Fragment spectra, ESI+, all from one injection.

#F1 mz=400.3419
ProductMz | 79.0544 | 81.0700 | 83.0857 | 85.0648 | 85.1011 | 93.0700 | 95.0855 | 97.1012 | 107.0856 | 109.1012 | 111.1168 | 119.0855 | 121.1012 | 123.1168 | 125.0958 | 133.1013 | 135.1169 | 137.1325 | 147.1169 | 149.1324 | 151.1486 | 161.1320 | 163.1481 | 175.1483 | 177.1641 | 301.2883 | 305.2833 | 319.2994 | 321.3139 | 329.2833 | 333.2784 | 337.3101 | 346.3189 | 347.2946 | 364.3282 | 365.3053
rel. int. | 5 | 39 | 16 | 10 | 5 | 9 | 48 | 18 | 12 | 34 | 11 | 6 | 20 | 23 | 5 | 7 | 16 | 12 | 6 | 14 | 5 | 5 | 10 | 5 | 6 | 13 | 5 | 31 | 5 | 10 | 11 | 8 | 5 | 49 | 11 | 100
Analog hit: Nephrosteranic acid | CCCCCCCCCCCC1OC(=O)C(C)C1C(=O)O | [M+NH4]+ | delta +84.0939 | +C6H12. Formula C23H42O4, [M+NH4]+. The formula is firmer than the structure. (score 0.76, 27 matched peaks). RT 10.8 min.
Fragment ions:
365.3053 C23H41O3+ (loss of H2O + NH3)
347.2946 C23H39O2+ (loss of 2 H2O + NH3)
337.3101 C22H41O2+ (loss of CH5NO2)
329.2833 C23H37O+ (loss of H9NO3)
319.2994 C22H39O+ (loss of CH7NO3)
301.2883 C22H37+ (loss of CH9NO4)
177.1641 C13H21+
175.1483 C13H19+
161.1320 C12H17+
151.1486 C11H19+
147.1169 C11H15+
137.1325 C10H17+
135.1169 C10H15+
133.1013 C10H13+
123.1168 C9H15+
121.1012 C9H13+
119.0855 C9H11+
109.1012 C8H13+
107.0856 C8H11+
97.1012 C7H13+
95.0855 C7H11+
93.0700 C7H9+
83.0857 C6H11+
81.0700 C6H9+

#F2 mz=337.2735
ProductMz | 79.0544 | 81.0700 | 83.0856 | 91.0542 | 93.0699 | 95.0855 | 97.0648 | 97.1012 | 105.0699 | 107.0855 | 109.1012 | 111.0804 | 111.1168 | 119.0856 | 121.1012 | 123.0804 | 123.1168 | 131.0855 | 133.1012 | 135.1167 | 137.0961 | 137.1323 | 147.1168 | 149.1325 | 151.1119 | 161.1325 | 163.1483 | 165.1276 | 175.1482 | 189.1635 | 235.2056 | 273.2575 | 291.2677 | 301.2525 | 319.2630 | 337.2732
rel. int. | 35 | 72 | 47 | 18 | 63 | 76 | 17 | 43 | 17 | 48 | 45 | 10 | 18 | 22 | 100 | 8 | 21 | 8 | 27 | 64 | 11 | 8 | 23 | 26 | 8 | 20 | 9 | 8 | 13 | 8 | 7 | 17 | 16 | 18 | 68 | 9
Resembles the [M+H]+ spectrum of FA 20:2 (m/z 309.2788); the precursor differs by +CO. Formula C21H36O3, [M+H]+. Treat the relationship as a lead only. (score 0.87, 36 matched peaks). RT 10.8 min.
Fragment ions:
337.2732 C21H37O3+ (precursor)
319.2630 C21H35O2+ (loss of H2O)
301.2525 C21H33O+ (loss of 2 H2O)
291.2677 C20H35O+ (loss of CH2O2)
273.2575 C20H33+ (loss of CH2O2 + H2O)
189.1635 C14H21+ (loss of C7H16O3)
175.1482 C13H19+ (loss of C8H18O3)
165.1276 C11H17O+ (loss of C10H20O2)
163.1483 C12H19+ (loss of C9H18O3)
161.1325 C12H17+ (loss of C9H20O3)
151.1119 C10H15O+ (loss of C11H22O2)
149.1325 C11H17+ (loss of C10H20O3)
147.1168 C11H15+ (loss of C10H22O3)
137.1323 C10H17+
137.0961 C9H13O+
135.1167 C10H15+
133.1012 C10H13+
123.1168 C9H15+
123.0804 C8H11O+
121.1012 C9H13+
119.0856 C9H11+
111.1168 C8H15+
111.0804 C7H11O+
109.1012 C8H13+
107.0855 C8H11+
105.0699 C8H9+
97.1012 C7H13+
97.0648 C6H9O+
95.0855 C7H11+
93.0699 C7H9+
91.0542 C7H7+
83.0856 C6H11+
81.0700 C6H9+
79.0544 C6H7+

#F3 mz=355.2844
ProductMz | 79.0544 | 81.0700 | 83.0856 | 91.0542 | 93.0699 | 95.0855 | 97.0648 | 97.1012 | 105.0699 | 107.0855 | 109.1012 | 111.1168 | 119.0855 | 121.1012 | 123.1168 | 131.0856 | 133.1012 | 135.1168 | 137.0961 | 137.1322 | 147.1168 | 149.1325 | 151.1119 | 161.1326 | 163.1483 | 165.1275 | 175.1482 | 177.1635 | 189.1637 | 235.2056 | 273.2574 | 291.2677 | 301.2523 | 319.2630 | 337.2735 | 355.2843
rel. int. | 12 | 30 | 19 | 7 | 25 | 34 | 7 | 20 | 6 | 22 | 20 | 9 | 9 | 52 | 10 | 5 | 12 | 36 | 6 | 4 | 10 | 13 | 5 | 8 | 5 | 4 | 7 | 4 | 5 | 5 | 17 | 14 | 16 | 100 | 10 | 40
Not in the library, but it fragments like 11-deoxy Prostaglandin F1-beta (CCCCCC(O)C=CC1CCC(O)C1CCCCCCC(=O)O) offset by +14.0157 = +CH2. Formula C21H38O4, [M+H]+. The formula is firmer than the structure. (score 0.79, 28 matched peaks). RT 10.8 min.
Fragment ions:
355.2843 C21H39O4+ (precursor)
319.2630 C21H35O2+ (loss of 2 H2O)
301.2523 C21H33O+ (loss of 3 H2O)
235.2056 C16H27O+ (loss of C5H12O3)
189.1637 C14H21+ (loss of C7H18O4)
177.1635 C13H21+ (loss of C8H18O4)
175.1482 C13H19+ (loss of C8H20O4)
163.1483 C12H19+ (loss of C9H20O4)
161.1326 C12H17+ (loss of C9H22O4)
149.1325 C11H17+
147.1168 C11H15+
137.1322 C10H17+
135.1168 C10H15+
133.1012 C10H13+
131.0856 C10H11+
123.1168 C9H15+
121.1012 C9H13+
119.0855 C9H11+
111.1168 C8H15+
109.1012 C8H13+
107.0855 C8H11+
105.0699 C8H9+
97.1012 C7H13+
95.0855 C7H11+
93.0699 C7H9+
91.0542 C7H7+
83.0856 C6H11+
81.0700 C6H9+
79.0544 C6H7+

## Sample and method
Source given for the study: environmental samples
Instrument: Q Exactive
Extract: solid phase extraction (PPL), methanol
Method: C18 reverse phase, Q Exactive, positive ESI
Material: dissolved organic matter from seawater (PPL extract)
Project: Lab ETNP 2017 and 2018
